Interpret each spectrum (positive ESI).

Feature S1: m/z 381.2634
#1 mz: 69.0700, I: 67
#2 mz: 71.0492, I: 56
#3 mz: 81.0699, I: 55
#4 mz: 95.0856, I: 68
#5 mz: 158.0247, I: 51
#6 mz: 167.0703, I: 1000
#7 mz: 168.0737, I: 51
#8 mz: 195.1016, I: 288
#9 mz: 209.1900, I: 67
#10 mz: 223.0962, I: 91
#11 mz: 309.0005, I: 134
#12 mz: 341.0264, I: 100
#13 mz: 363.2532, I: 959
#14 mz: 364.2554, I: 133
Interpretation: Best ion formula, uncertain: C22H37O5+. Another ion of the same compound would help confirm this. Confidence 0.58. tR 324 s.
Fragment ions: m/z 69.0700 C5H9+; m/z 71.0492 C4H7O+; m/z 81.0699 C6H9+; m/z 95.0856 C7H11+; m/z 167.0703 C9H11O3+; m/z 195.1016 C11H15O3+; m/z 209.1900 C14H25O+; m/z 223.0962 C12H15O4+; m/z 363.2532 C22H35O4+

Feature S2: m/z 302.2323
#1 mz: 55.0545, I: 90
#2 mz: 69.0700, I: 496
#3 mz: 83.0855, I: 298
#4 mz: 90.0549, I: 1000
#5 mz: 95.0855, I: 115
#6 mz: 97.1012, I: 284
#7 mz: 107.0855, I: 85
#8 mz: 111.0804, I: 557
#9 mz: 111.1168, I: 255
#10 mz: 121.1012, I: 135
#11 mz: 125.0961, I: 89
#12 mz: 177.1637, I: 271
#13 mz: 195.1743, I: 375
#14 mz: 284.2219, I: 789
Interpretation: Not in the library, but it fragments like 3-hydroxydecanoyl alanine (CCCCCCCC(O)CC(=O)NC(C)C(=O)O) offset by +42.0470 = +C3H6. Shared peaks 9, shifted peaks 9. Ion C16H32NO4+, neutral C16H31NO4. The formula is firmer than the structure. tR 326 s.
Fragment ions: m/z 55.0545 C4H7+; m/z 69.0700 C5H9+; m/z 83.0855 C6H11+; m/z 90.0549 C3H8NO2+; m/z 95.0855 C7H11+; m/z 97.1012 C7H13+; m/z 107.0855 C8H11+; m/z 111.1168 C8H15+; m/z 177.1637 C13H21+; m/z 195.1743 C13H23O+; m/z 284.2219 C16H30NO3+

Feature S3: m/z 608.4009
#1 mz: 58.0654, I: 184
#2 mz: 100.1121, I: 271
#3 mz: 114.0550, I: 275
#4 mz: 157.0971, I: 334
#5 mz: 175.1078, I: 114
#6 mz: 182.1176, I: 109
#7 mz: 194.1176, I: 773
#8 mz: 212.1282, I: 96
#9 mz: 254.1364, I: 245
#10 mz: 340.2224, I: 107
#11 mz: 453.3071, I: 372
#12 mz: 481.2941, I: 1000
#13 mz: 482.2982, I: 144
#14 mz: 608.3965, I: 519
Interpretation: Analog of Destruxin B (CCC(C)C1NC(=O)C2CCCN2C(=O)C(CC(C)C)OC(=O)CCNC(=O)C(C)N(C)C(=O)C(C(C)C)N(C)C1=O); mass difference +14.0157, +CH2. 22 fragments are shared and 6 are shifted. Ion C31H54N5O7+, neutral C31H53N5O7. Likely change: one more CH2 (methylated form or homolog). The formula is firmer than the structure. tR 335 s.
Fragment ions: m/z 58.0654 C3H8N+; m/z 100.1121 C6H14N+; m/z 114.0550 C5H8NO2+; m/z 157.0971 C7H13N2O2+; m/z 175.1078 C7H15N2O3+; m/z 182.1176 C10H16NO2+; m/z 194.1176 C11H16NO2+; m/z 212.1282 C11H18NO3+; m/z 340.2224 C17H30N3O4+; m/z 453.3071 C23H41N4O5+; m/z 608.3965 C31H54N5O7+ (precursor)

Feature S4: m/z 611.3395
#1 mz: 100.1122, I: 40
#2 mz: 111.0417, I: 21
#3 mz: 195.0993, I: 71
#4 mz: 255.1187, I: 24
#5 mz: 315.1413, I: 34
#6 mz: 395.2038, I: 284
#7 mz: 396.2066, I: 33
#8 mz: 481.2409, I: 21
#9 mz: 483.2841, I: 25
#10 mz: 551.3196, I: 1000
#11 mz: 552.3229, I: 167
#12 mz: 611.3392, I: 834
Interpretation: Ion C30H52NaO11+, likely [M+Na]+ of C30H52O11; structure open. Confidence 0.96. tR 321 s.
Fragment ions: m/z 195.0993 C9H16NaO3+; m/z 395.2038 C19H32NaO7+; m/z 551.3196 C28H48NaO9+; m/z 611.3392 C30H52NaO11+ (precursor)

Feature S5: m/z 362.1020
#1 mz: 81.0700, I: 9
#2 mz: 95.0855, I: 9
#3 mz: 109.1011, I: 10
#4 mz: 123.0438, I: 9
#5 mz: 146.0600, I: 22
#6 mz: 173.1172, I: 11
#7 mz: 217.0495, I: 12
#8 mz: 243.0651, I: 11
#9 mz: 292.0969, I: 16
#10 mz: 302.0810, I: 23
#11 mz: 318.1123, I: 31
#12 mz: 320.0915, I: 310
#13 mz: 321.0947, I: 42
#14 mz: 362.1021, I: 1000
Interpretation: Ion C21H16NO5+, likely [M+H]+ of C21H15NO5; structure open. Confidence 0.96. tR 314 s.
Fragment ions: m/z 146.0600 C9H8NO+; m/z 292.0969 C18H14NO3+; m/z 302.0810 C19H12NO3+; m/z 318.1123 C20H16NO3+; m/z 320.0915 C19H14NO4+; m/z 362.1021 C21H16NO5+ (precursor)

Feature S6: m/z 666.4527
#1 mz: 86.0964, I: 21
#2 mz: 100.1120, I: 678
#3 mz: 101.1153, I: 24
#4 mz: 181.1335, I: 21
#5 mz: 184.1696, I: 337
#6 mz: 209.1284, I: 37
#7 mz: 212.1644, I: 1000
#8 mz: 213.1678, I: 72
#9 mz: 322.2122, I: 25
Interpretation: Unassigned. tR 328 s.

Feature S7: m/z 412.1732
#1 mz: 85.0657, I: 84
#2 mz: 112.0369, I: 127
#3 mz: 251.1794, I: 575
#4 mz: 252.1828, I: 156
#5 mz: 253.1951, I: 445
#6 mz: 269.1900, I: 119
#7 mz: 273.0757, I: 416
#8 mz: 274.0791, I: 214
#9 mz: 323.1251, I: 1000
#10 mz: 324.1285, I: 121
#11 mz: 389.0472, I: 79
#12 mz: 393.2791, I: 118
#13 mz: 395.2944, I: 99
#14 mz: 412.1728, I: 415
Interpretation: Ion C21H27NNaO6+, likely [M+Na]+ of C21H27NO6; structure open. Confidence 0.97. tR 324 s.
Fragment ions: m/z 85.0657 C5H9O+; m/z 112.0369 C3H7NNaO2+; m/z 251.1794 C19H23+; m/z 253.1951 C19H25+; m/z 269.1900 C19H25O+; m/z 273.0757 C15H13O5+; m/z 323.1251 C18H20NaO4+; m/z 412.1728 C21H27NNaO6+ (precursor)

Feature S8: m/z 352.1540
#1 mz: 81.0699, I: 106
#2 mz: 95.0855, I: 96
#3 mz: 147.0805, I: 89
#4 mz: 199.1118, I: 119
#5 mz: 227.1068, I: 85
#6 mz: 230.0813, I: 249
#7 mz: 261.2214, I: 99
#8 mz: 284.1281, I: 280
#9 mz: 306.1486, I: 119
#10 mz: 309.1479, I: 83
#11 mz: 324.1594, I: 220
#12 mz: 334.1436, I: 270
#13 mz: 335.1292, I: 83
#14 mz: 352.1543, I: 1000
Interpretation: Composition C21H22NO4+; not identified further. Confidence 1.00. tR 319 s.
Fragment ions: m/z 81.0699 C6H9+; m/z 95.0855 C7H11+; m/z 147.0805 C10H11O+; m/z 199.1118 C14H15O+; m/z 227.1068 C15H15O2+; m/z 230.0813 C13H12NO3+; m/z 284.1281 C17H18NO3+; m/z 306.1486 C20H20NO2+; m/z 309.1479 C20H21O3+; m/z 324.1594 C20H22NO3+; m/z 334.1436 C21H20NO3+; m/z 335.1292 C21H19O4+; m/z 352.1543 C21H22NO4+ (precursor)

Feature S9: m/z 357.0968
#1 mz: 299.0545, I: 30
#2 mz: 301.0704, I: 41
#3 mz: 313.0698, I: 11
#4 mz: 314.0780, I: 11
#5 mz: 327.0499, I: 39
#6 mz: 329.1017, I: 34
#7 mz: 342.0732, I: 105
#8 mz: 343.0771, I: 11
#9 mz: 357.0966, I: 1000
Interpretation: Composition C19H17O7+; not identified further. Confidence 1.00. tR 314 s.
Fragment ions: m/z 299.0545 C16H11O6+; m/z 301.0704 C16H13O6+; m/z 313.0698 C17H13O6+; m/z 314.0780 C17H14O6+•; m/z 327.0499 C17H11O7+; m/z 329.1017 C18H17O6+; m/z 342.0732 C18H14O7+•; m/z 357.0966 C19H17O7+ (precursor)

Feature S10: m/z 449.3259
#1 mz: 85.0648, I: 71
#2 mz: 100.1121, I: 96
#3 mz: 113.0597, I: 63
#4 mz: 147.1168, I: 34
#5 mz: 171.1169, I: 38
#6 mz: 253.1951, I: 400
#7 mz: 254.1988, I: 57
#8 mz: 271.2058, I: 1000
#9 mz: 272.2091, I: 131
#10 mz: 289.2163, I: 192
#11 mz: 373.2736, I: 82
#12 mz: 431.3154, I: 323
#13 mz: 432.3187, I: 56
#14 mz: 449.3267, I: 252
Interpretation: Composition C27H45O5+; not identified further. Likely class: Steroids and steroid derivatives. Confidence 1.00. tR 320 s.
Fragment ions: m/z 85.0648 C5H9O+; m/z 113.0597 C6H9O2+; m/z 271.2058 C19H27O+; m/z 289.2163 C19H29O2+; m/z 373.2736 C24H37O3+; m/z 431.3154 C27H43O4+; m/z 449.3267 C27H45O5+ (precursor)

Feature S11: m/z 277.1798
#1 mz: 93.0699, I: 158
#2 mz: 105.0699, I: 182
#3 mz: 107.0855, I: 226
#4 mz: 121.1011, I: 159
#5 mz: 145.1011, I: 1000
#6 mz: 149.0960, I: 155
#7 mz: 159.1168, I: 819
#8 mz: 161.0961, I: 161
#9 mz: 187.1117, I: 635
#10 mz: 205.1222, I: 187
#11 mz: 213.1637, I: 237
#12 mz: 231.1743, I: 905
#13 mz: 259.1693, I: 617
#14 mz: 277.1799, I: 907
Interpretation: Composition C17H25O3+; not identified further. Confidence 0.99. tR 334 s.
Fragment ions: m/z 93.0699 C7H9+; m/z 105.0699 C8H9+; m/z 107.0855 C8H11+; m/z 121.1011 C9H13+; m/z 145.1011 C11H13+; m/z 149.0960 C10H13O+; m/z 159.1168 C12H15+; m/z 161.0961 C11H13O+; m/z 187.1117 C13H15O+; m/z 205.1222 C13H17O2+; m/z 213.1637 C16H21+; m/z 231.1743 C16H23O+; m/z 259.1693 C17H23O2+; m/z 277.1799 C17H25O3+ (precursor)

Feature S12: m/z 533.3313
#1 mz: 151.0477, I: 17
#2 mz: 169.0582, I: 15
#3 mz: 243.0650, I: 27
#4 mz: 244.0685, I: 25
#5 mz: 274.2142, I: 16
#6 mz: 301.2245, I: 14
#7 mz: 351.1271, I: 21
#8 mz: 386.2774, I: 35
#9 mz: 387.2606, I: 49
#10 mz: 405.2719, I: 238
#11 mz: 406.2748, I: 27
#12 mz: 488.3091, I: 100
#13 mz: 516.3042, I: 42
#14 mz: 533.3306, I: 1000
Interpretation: Ion C26H46N4NaO6+, likely [M+Na]+ of C26H46N4O6; structure open. Confidence 0.95. tR 326 s.
Fragment ions: m/z 151.0477 C5H8N2NaO2+; m/z 169.0582 C5H10N2NaO3+; m/z 244.0685 C10H11N3NaO3+; m/z 274.2142 C16H29NNaO+; m/z 351.1271 C13H20N4NaO6+; m/z 386.2774 C21H37N3NaO2+; m/z 488.3091 C25H43N3NaO5+; m/z 516.3042 C26H43N3NaO6+; m/z 533.3306 C26H46N4NaO6+ (precursor)

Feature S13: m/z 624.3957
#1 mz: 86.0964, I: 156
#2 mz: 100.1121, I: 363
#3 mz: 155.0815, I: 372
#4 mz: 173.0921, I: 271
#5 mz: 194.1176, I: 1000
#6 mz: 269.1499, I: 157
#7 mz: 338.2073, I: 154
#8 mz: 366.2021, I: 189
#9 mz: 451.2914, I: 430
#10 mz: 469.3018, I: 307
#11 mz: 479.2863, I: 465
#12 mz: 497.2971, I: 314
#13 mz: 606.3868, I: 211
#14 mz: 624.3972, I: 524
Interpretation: Ion C31H54N5O8+, likely [M+H]+ of C31H53N5O8; structure open. Likely class: Peptidomimetics. Confidence 0.98. tR 321 s.
Fragment ions: m/z 86.0964 C5H12N+; m/z 100.1121 C6H14N+; m/z 155.0815 C7H11N2O2+; m/z 173.0921 C7H13N2O3+; m/z 194.1176 C11H16NO2+; m/z 269.1499 C13H21N2O4+; m/z 338.2073 C17H28N3O4+; m/z 366.2021 C18H28N3O5+; m/z 451.2914 C23H39N4O5+; m/z 469.3018 C23H41N4O6+; m/z 479.2863 C24H39N4O6+; m/z 497.2971 C24H41N4O7+; m/z 606.3868 C31H52N5O7+; m/z 624.3972 C31H54N5O8+ (precursor)

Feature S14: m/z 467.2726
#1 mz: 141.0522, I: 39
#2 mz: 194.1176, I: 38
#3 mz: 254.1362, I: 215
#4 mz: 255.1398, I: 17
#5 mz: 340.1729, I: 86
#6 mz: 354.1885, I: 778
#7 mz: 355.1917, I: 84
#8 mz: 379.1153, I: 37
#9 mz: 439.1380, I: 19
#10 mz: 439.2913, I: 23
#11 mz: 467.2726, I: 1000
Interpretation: Ion C22H40N2NaO7+, likely [M+Na]+ of C22H40N2O7; structure open. Likely class: Peptidomimetics. Confidence 0.94. tR 318 s.
Fragment ions: m/z 141.0522 C5H10NaO3+; m/z 194.1176 C11H16NO2+; m/z 254.1362 C11H21NNaO4+; m/z 340.1729 C15H27NNaO6+; m/z 354.1885 C16H29NNaO6+; m/z 467.2726 C22H40N2NaO7+ (precursor)

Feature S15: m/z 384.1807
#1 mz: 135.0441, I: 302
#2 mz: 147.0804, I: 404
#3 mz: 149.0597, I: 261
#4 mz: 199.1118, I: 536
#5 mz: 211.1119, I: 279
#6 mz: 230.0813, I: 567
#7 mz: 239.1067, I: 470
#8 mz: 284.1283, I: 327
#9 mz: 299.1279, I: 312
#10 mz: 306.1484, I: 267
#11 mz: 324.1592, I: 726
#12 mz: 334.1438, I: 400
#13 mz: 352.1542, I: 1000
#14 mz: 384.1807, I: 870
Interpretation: Composition C22H26NO5+; not identified further. Confidence 1.00. tR 321 s.
Fragment ions: m/z 135.0441 C8H7O2+; m/z 147.0804 C10H11O+; m/z 149.0597 C9H9O2+; m/z 199.1118 C14H15O+; m/z 211.1119 C15H15O+; m/z 230.0813 C13H12NO3+; m/z 239.1067 C16H15O2+; m/z 284.1283 C17H18NO3+; m/z 299.1279 C18H19O4+; m/z 306.1484 C20H20NO2+; m/z 324.1592 C20H22NO3+; m/z 334.1438 C21H20NO3+; m/z 352.1542 C21H22NO4+; m/z 384.1807 C22H26NO5+ (precursor)

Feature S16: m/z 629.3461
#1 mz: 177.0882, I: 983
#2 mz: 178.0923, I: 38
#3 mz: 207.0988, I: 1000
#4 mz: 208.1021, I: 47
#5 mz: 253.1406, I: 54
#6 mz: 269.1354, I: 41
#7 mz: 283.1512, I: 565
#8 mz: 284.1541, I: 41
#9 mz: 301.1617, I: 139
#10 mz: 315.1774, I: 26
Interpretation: Not annotated. tR 329 s.

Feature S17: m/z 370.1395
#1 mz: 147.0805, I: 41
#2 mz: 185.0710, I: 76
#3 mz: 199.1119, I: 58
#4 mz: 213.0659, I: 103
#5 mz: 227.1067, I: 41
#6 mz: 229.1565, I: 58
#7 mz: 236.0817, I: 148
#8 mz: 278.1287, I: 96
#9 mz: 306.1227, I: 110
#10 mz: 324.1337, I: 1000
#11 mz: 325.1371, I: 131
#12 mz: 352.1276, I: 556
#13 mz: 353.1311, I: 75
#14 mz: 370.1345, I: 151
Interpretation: Ion C19H20N3O5+, likely [M+H]+ of C19H19N3O5; structure open. Confidence 0.98. tR 314 s.
Fragment ions: m/z 147.0805 C10H11O+; m/z 185.0710 C11H9N2O+; m/z 199.1119 C14H15O+; m/z 213.0659 C12H9N2O2+; m/z 227.1067 C15H15O2+; m/z 236.0817 C14H10N3O+; m/z 278.1287 C17H16N3O+; m/z 306.1227 C18H16N3O2+; m/z 324.1337 C18H18N3O3+

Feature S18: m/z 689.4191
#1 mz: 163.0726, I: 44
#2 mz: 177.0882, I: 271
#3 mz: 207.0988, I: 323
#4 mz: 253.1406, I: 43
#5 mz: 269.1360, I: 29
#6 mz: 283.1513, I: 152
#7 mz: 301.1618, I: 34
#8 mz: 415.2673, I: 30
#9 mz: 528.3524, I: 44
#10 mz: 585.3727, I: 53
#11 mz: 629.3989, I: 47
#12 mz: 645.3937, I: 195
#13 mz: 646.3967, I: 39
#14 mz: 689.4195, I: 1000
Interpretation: Unassigned. tR 327 s.

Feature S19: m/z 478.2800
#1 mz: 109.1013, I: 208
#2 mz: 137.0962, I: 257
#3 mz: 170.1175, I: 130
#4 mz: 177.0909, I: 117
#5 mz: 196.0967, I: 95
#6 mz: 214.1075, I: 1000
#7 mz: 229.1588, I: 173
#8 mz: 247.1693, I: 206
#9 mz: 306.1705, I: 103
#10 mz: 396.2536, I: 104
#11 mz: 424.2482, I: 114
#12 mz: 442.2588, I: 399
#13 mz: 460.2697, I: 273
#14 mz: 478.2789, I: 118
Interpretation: Composition C26H40NO7+; not identified further. Confidence 0.99. tR 316 s.
Fragment ions: m/z 109.1013 C8H13+; m/z 137.0962 C9H13O+; m/z 170.1175 C9H16NO2+; m/z 177.0909 C11H13O2+; m/z 196.0967 C10H14NO3+; m/z 214.1075 C10H16NO4+; m/z 229.1588 C16H21O+; m/z 247.1693 C16H23O2+; m/z 306.1705 C17H24NO4+; m/z 396.2536 C25H34NO3+; m/z 424.2482 C26H34NO4+; m/z 442.2588 C26H36NO5+; m/z 460.2697 C26H38NO6+; m/z 478.2789 C26H40NO7+ (precursor)

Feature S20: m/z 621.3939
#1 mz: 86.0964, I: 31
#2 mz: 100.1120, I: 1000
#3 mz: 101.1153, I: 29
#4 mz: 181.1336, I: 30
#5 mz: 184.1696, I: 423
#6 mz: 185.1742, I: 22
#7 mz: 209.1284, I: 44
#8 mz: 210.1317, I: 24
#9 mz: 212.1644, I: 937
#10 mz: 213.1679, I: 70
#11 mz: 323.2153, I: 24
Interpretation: No confident match or formula. tR 326 s.

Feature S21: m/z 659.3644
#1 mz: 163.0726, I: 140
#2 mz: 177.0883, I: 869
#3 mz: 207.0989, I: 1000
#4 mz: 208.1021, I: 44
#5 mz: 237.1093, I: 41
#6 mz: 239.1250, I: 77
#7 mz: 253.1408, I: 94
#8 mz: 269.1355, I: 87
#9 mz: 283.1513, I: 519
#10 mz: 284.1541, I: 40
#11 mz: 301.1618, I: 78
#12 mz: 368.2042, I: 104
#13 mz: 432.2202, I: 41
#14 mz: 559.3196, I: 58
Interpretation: Unassigned. tR 319 s.

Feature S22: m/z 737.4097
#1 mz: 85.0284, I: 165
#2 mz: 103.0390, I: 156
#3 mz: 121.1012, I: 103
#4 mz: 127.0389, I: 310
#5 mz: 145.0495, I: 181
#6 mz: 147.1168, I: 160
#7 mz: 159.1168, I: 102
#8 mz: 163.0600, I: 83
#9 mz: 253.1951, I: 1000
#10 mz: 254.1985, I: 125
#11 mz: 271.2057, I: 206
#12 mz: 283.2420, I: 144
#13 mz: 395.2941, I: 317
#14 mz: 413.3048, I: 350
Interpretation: Composition C39H61O13+; not identified further. Likely class: Steroids and steroid derivatives. Confidence 0.98. tR 325 s.
Fragment ions: m/z 85.0284 C4H5O2+; m/z 103.0390 C4H7O3+; m/z 121.1012 C9H13+; m/z 127.0389 C6H7O3+; m/z 145.0495 C6H9O4+; m/z 147.1168 C11H15+; m/z 159.1168 C12H15+; m/z 163.0600 C6H11O5+; m/z 253.1951 C19H25+; m/z 271.2057 C19H27O+; m/z 283.2420 C21H31+; m/z 395.2941 C27H39O2+; m/z 413.3048 C27H41O3+

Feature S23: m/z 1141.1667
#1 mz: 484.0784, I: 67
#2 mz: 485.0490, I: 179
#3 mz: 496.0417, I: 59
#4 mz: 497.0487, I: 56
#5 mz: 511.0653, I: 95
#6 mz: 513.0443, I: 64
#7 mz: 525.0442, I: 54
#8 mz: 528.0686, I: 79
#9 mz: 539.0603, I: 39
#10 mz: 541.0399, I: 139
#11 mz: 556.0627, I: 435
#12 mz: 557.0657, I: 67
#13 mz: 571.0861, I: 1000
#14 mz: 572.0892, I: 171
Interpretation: No confident match or formula. tR 332 s.

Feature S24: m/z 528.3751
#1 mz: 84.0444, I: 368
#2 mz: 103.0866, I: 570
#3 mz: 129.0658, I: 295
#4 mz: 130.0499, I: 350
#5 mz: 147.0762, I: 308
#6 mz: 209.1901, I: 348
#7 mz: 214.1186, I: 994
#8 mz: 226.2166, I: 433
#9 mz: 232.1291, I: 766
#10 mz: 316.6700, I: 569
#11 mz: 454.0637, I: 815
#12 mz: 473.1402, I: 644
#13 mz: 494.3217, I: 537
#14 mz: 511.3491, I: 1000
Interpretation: Ion C26H50N5O6+, likely [M+NH4]+ of C26H46N4O6; structure open. Confidence 0.96. tR 328 s.
Fragment ions: m/z 84.0444 C4H6NO+; m/z 103.0866 C4H11N2O+; m/z 129.0658 C5H9N2O2+; m/z 130.0499 C5H8NO3+; m/z 147.0762 C5H11N2O3+; m/z 209.1901 C14H25O+; m/z 214.1186 C9H16N3O3+; m/z 226.2166 C14H28NO+; m/z 232.1291 C9H18N3O4+; m/z 511.3491 C26H47N4O6+

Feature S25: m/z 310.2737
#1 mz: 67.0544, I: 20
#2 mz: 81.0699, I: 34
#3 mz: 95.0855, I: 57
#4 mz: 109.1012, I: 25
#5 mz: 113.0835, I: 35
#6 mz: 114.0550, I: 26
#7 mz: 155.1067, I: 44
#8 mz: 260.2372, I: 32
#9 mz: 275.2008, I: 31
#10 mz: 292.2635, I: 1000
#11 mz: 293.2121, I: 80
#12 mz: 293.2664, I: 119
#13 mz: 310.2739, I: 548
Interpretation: Composition C19H36NO2+; not identified further. Confidence 0.99. tR 330 s.
Fragment ions: m/z 95.0855 C7H11+; m/z 155.1067 C9H15O2+; m/z 292.2635 C19H34NO+; m/z 310.2739 C19H36NO2+ (precursor)

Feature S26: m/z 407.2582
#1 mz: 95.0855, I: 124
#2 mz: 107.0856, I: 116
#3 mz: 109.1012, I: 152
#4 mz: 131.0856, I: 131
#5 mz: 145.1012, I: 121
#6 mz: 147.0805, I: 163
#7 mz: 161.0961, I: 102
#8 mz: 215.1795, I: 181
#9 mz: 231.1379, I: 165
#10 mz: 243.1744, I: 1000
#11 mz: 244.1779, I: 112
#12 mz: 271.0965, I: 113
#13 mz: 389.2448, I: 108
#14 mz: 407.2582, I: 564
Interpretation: Best ion formula, uncertain: C27H35O3+. Another ion of the same compound would help confirm this. Confidence 0.69. tR 331 s.
Fragment ions: m/z 95.0855 C7H11+; m/z 107.0856 C8H11+; m/z 109.1012 C8H13+; m/z 131.0856 C10H11+; m/z 145.1012 C11H13+; m/z 147.0805 C10H11O+; m/z 161.0961 C11H13O+; m/z 215.1795 C16H23+; m/z 231.1379 C15H19O2+; m/z 243.1744 C17H23O+; m/z 407.2582 C27H35O3+ (precursor)

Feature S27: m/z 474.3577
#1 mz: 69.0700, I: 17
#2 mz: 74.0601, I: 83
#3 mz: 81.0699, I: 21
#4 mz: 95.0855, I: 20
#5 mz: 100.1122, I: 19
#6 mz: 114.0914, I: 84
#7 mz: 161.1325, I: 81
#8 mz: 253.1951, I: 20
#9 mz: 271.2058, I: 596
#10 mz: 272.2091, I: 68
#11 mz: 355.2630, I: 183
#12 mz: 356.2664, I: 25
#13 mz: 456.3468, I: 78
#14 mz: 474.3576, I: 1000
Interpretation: Composition C29H48NO4+; not identified further. Confidence 0.96. tR 320 s.
Fragment ions: m/z 74.0601 C3H8NO+; m/z 114.0914 C6H12NO+; m/z 161.1325 C12H17+; m/z 271.2058 C19H27O+; m/z 355.2630 C24H35O2+; m/z 456.3468 C29H46NO3+; m/z 474.3576 C29H48NO4+ (precursor)

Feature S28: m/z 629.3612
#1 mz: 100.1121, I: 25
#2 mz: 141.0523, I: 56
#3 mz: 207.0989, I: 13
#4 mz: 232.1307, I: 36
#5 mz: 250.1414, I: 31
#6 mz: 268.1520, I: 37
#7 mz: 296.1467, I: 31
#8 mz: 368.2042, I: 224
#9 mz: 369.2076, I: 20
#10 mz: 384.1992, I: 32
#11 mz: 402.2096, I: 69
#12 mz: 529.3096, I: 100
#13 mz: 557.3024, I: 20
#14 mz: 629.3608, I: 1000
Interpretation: Unknown. tR 320 s.

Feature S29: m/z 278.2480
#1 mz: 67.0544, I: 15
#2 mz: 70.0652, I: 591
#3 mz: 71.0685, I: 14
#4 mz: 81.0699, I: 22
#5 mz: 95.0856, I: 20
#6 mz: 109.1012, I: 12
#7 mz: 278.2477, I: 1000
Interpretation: Ion C18H32NO+, likely [M+H]+ of C18H31NO; structure open. Confidence 0.74. tR 321 s.
Fragment ions: m/z 70.0652 C4H8N+; m/z 278.2477 C18H32NO+ (precursor)

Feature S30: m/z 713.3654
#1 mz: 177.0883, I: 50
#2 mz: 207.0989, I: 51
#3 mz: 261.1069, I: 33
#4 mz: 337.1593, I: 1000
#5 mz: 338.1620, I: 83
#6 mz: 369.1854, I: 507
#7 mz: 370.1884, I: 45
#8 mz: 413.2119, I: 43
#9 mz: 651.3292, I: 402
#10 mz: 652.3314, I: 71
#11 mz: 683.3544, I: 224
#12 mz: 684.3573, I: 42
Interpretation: Not annotated. tR 319 s.

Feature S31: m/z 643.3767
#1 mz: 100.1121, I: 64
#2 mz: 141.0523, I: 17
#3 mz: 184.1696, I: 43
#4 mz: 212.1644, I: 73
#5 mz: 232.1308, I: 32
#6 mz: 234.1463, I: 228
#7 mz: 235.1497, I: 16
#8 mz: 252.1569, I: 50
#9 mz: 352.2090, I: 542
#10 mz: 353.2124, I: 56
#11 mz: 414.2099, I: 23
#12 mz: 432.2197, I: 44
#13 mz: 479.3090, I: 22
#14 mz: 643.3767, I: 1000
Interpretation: No annotation. tR 325 s.

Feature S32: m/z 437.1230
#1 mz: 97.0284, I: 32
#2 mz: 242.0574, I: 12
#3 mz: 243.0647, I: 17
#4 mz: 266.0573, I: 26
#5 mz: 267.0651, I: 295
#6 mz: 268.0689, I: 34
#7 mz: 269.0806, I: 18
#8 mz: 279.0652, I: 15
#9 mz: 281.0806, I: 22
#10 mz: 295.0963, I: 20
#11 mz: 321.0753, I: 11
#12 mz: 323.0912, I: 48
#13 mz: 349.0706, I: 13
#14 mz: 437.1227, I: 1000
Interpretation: Composition C24H21O8+; not identified further. Confidence 0.99. tR 324 s.
Fragment ions: m/z 97.0284 C5H5O2+; m/z 243.0647 C14H11O4+; m/z 267.0651 C16H11O4+; m/z 269.0806 C16H13O4+; m/z 279.0652 C17H11O4+; m/z 281.0806 C17H13O4+; m/z 295.0963 C18H15O4+; m/z 323.0912 C19H15O5+; m/z 349.0706 C20H13O6+; m/z 437.1227 C24H21O8+ (precursor)

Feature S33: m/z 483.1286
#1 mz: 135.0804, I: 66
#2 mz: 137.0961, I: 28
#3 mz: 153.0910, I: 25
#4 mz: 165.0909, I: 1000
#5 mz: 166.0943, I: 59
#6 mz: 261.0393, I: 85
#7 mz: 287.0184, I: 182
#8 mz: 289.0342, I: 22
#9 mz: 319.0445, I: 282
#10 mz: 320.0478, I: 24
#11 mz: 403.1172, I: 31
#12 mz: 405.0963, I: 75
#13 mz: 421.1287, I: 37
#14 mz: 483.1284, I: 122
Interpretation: Formula only (level 4): ion C25H23O10+; adduct uncertain. tR 325 s.
Fragment ions: m/z 135.0804 C9H11O+; m/z 165.0909 C10H13O2+; m/z 261.0393 C13H9O6+; m/z 319.0445 C15H11O8+; m/z 405.0963 C23H17O7+; m/z 483.1284 C25H23O10+ (precursor)

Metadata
Source: Alternaria
Acquired on: Q Exactive
Material: fungal culture extract
Extract: ethyl acetate
Method: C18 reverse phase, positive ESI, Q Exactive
Time: 3 weeks
Title: Chemical and Genetic Fungal Diversity
Repository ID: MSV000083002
